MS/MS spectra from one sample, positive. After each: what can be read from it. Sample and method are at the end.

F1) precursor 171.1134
strong (>30%): 57.0571 42.0335 [C2H4N+] 125.1078 [C7H13N2+ (loss of CH2O2)] 68.0491 [C4H6N+]
medium (5-30%): 108.0805 [C7H10N+ (loss of CH5NO2)] 95.0598 [C5H7N2+ (loss of C3H8O2)] 41.0381 [C3H5+] 82.0661 43.0177 [C2H3O+] 111.0922 [C6H11N2+ (loss of C2H4O2)]
Annotation: The ion is C8H15N2O2+. Confidence 0.99. RT = 2.9 min

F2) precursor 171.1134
strong (>30%): 57.0573 42.0339 [C2H4N+] 43.0176 [C2H3O+] 108.0812 [C7H10N+ (loss of CH5NO2)]
medium (5-30%): 58.0648 [C3H8N+] 93.0565 [C6H7N+•] 80.0495 [C5H6N+ (loss of C3H9NO2)] 91.0550 41.0382 [C3H5+] 55.0546 [C4H7+]
Annotation: C8H15N2O2+; most likely C8H14N2O2 as [M+H]+. No structure assigned. Confidence 0.94. RT = 2.9 min

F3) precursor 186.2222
strong (>30%): 41.0384 [C3H5+] 57.0704 [C4H9+] 96.0804
medium (5-30%): 44.0496 [C2H6N+] 86.0964 [C5H12N+] 58.0648 [C3H8N+] 171.0895 110.0600 82.0642 107.0735
Annotation: The ion is C12H28N+. Likely class: Organonitrogen compounds. Confidence 1.00. RT = 2.9 min

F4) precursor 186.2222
strong (>30%): 186.2218 [C12H28N+ precursor] 130.1586 [C8H20N+ (loss of C4H8)] 57.0696 [C4H9+] 74.0962 [C4H12N+]
medium (5-30%): 41.0383 [C3H5+] 128.1448 140.1181
weak (<5%): 72.0791 125.1051 55.0530
Annotation: The ion is C12H28N+. Confidence 1.00. RT = 3.0 min

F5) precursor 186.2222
strong (>30%): 41.0383 [C3H5+]
medium (5-30%): 57.0690 [C4H9+] 96.0805 55.0563 56.0613 91.0528 68.0500 57.0574 79.0540 56.0484
Annotation: The ion is C12H28N+. Confidence 1.00. RT = 3.0 min

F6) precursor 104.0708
strong (>30%): 86.0600 [C4H8NO+ (loss of H2O)] 57.0332 [C3H5O+ (loss of CH5NO)] 104.0706 [C4H10NO2+ precursor]
medium (5-30%): 60.0814 [C3H10N+ (loss of CO2)] 62.0463
weak (<5%): 86.0971
Annotation: C4H10NO2+; most likely C4H9NO2 as [M+H]+. No structure assigned. Confidence 0.92. RT = 3.0 min

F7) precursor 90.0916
strong (>30%): 72.0802 [C4H10N+ (loss of H2O)] 90.0914 [C4H12NO+ precursor] 55.0543 [C4H7+ (loss of H2O + NH3)]
medium (5-30%): 73.0650 [C4H9O+ (loss of NH3)] 45.0330 [C2H5O+ (loss of C2H7N)] 57.0570
weak (<5%): 44.0481 43.0540 [C3H7+ (loss of CH5NO)] 46.0632 62.0464
Annotation: C4H12NO+; most likely C4H11NO as [M+H]+. No structure assigned. Confidence 1.00. RT = 3.1 min.
Possible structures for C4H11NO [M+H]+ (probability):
Dimethylethanolamine, CN(C)CCO (40%)
4-Amino-1-butanol, NCCCCO (9%)
3-aminobutan-2-ol, CC(N)C(C)O (4%)
none of these (47%)

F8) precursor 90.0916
strong (>30%): 90.0909 [C4H12NO+ precursor] 72.0802 [C4H10N+ (loss of H2O)] 55.0545 [C4H7+ (loss of H2O + NH3)]
medium (5-30%): 73.0649 [C4H9O+ (loss of NH3)] 46.0642 [C2H8N+ (loss of C2H4O)] 44.0493 [C2H6N+ (loss of C2H6O)]
weak (<5%): 45.0335 [C2H5O+ (loss of C2H7N)] 74.9931 73.0074 62.0490
Annotation: The ion is C4H12NO+. Possibly formed in the source. Confidence 1.00. RT = 3.1 min

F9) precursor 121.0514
strong (>30%): 121.0510 [C5H5N4+ precursor] 94.0400 [C4H4N3+ (loss of HCN)]
medium (5-30%): 67.0291 [C3H3N2+ (loss of C2H2N2)]
weak (<5%): 52.0179 [C3H2N+ (loss of C2H3N3)] 43.0288
Annotation: Putatively Purine (C5H4N4, [M+H]+): c1ncc2nc[nH]c2n1. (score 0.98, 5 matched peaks). RT = 3.2 min

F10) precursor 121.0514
strong (>30%): 67.0290 [C3H3N2+ (loss of C2H2N2)] 40.0179 [C2H2N+ (loss of C3H3N3)]
medium (5-30%): 94.0398 [C4H4N3+ (loss of HCN)] 52.0179 [C3H2N+ (loss of C2H3N3)]
weak (<5%): 121.0510 [C5H5N4+ precursor] 77.0132 43.0287
Annotation: [M+H]+, C5H4N4, c1ncc2nc[nH]c2n1, Purine [level 2]. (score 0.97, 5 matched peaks). RT = 3.2 min

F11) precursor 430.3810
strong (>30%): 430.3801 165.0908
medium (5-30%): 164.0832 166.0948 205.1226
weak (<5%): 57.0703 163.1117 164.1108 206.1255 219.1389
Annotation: No confident match or formula. RT = 3.3 min

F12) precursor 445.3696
strong (>30%): 445.3674 [C29H49O3+ precursor] 427.3564 [C29H47O2+ (loss of H2O)] 165.0905 [C10H13O2+]
medium (5-30%): 307.2997 [C21H39O+] 139.0749 [C8H11O2+] 289.2885 [C21H37+] 193.0851 [C11H13O3+] 428.3632 205.1217 [C13H17O2+] 57.0701 [C4H9+]
Annotation: The ion is C29H49O3+. Confidence 0.98. RT = 3.4 min

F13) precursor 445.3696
strong (>30%): 165.0904 [C10H13O2+] 139.0750 [C8H11O2+]
medium (5-30%): 427.3566 [C29H47O2+ (loss of H2O)] 83.0852 [C6H11+] 69.0694 [C5H9+] 57.0694 [C4H9+] 97.1007 [C7H13+] 71.0852 [C5H11+] 111.1162 [C8H15+] 445.3670 [C29H49O3+ precursor]
Annotation: The ion is C29H49O3+. Confidence 0.98. RT = 3.4 min

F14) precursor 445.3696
strong (>30%): 427.3568 [C29H47O2+ (loss of H2O)] 445.3673 [C29H49O3+ precursor] 165.0906 [C10H13O2+]
medium (5-30%): 307.2983 [C21H39O+] 428.3642 [C29H48O2+•] 139.0752 [C8H11O2+] 289.2880 [C21H37+] 205.1222 [C13H17O2+] 97.1007 [C7H13+] 417.3737
Annotation: The ion is C29H49O3+. Confidence 0.98. RT = 3.4 min

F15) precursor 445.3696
strong (>30%): 165.0907 [C10H13O2+]
medium (5-30%): 139.0744 [C8H11O2+] 427.3566 [C29H47O2+ (loss of H2O)] 83.0851 [C6H11+] 57.0694 [C4H9+] 69.0691 [C5H9+] 97.1009 [C7H13+] 111.1163 [C8H15+] 71.0854 [C5H11+] 205.1220 [C13H17O2+]
Annotation: The ion is C29H49O3+. Confidence 0.98. RT = 3.5 min

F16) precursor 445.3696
strong (>30%): 165.0907 [C10H13O2+] 69.0695 [C5H9+] 55.0539 [C4H7+]
medium (5-30%): 57.0697 [C4H9+] 83.0856 [C6H11+] 81.0695 [C6H9+] 95.0853 [C7H11+] 139.0752 [C8H11O2+] 43.0538 [C3H7+] 97.1001 [C7H13+]
Annotation: The ion is C29H49O3+. Likely class: Prenol lipids. Confidence 1.00. RT = 3.5 min

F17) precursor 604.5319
strong (>30%): 293.2476 [C19H33O2+] 587.5036 [C38H67O4+ (loss of NH3)]
medium (5-30%): 261.2210 [C18H29O+] 123.1169 [C9H15+] 137.1324 [C10H17+] 95.0852 [C7H11+] 109.1006 [C8H13+] 81.0695 [C6H9+] 243.2115 151.1485 [C11H19+]
Annotation: C38H70NO4+; most likely C38H66O4 as [M+NH4]+. No structure assigned. Confidence 0.81. RT = 3.5 min.
Possible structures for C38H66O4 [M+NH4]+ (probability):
CCCCCC(C=CC=CCCCCCCCC(=O)OC)C(C=CC=CCCCCCCCC(=O)OC)CCCCC (in silico) (12%)
none of these (88%)

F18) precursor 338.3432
strong (>30%): 338.3412 [C22H44NO+ precursor]
medium (5-30%): 321.3151 [C22H41O+ (loss of NH3)] 303.3044 [C22H39+ (loss of H2O + NH3)] 97.1006 [C7H13+] 57.0692 [C4H9+]
weak (<5%): 111.1165 [C8H15+] 69.0686 135.1156 [C10H15+] 81.0690 [C6H9+] 83.0846 [C6H11+]
Annotation: The ion is C22H44NO+. Confidence 1.00. RT = 3.6 min

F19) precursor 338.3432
strong (>30%): 57.0694 [C4H9+] 55.0538 [C4H7+] 69.0696 [C5H9+] 43.0537 [C3H7+] 83.0852 [C6H11+]
medium (5-30%): 71.0854 [C5H11+] 41.0379 [C3H5+] 81.0699 [C6H9+] 93.0696 [C7H9+] 67.0532 [C5H7+]
Annotation: C22H43NO, [M+H]+: FA 22:1 amide or an isomer (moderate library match). RT = 3.6 min

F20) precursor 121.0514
strong (>30%): 121.0506 [C5H5N4+ precursor] 94.0397 [C4H4N3+ (loss of HCN)]
medium (5-30%): 67.0288 [C3H3N2+ (loss of C2H2N2)]
weak (<5%): 52.0177 [C3H2N+ (loss of C2H3N3)] 43.0285 77.0381
Annotation: Purine, C5H4N4, [M+H]+, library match (level 2). SMILES c1ncc2nc[nH]c2n1. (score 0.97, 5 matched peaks). RT = 3.7 min

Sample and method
Source: Mus musculus
Instrument: Agilent 6545 series quadrupole
Strain: C57BL/6
Mouse group: A
Material: feces
Time: day 9
Study: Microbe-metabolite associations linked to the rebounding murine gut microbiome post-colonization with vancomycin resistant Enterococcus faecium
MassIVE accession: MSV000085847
